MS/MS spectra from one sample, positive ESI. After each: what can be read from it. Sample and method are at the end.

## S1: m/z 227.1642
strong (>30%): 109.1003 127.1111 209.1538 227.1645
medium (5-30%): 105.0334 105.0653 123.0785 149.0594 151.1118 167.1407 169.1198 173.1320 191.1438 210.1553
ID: Fragment formulas: 209.1538 C13H21O2+, 127.1111 C8H15O+, 109.1003 C8H13+. Likely formula C13H22O3 ([M+H]+, ion C13H23O3+). Confidence 0.92. tR 178 s.

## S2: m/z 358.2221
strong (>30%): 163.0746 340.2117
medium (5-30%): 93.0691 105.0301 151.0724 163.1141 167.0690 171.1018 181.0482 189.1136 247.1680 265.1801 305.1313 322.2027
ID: Assigned ions: 340.2117 C18H30NO5+, 265.1801 C16H25O3+, 163.0746 C10H11O2+. Formula only (level 4): C18H31NO6, [M+H]+. tR 180 s.

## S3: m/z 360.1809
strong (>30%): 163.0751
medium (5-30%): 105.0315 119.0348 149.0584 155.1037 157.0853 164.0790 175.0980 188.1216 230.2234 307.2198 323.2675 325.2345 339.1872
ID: Ion formula C20H26NO5+; adduct and structure open. Confidence 0.90. tR 344 s.

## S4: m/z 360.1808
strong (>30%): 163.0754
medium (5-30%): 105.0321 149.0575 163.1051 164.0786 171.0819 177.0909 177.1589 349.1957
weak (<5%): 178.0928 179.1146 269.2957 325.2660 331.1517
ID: Ion formula C20H26NO5+; adduct and structure open. Confidence 0.97. tR 346 s.

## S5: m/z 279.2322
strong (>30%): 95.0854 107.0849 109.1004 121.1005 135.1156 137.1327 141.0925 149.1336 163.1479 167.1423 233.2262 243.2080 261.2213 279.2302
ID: Ion formula C18H31O2+; adduct and structure open. Confidence 1.00. tR 394 s.

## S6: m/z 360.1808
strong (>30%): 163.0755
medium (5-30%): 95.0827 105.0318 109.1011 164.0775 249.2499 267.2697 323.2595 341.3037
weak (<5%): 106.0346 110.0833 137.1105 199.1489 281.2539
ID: Main product ions: 163.0755 C10H11O2+, 109.1011 C8H13+. Ion formula C20H26NO5+; adduct and structure open. Class: Benzene and substituted derivatives. Confidence 0.98. tR 470 s.

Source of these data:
Organism or sample type: Homo sapiens
Acquired on: maXis
Study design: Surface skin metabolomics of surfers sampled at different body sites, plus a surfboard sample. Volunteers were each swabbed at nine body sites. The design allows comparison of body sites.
Preparation in this study: Swab samples analyzed by LC-MS on a C18 column in positive mode, maXis instrument.
Material: skin swab, ear
Method: C18 column, positive mode, maXis
Project: Surferbiome London
MassIVE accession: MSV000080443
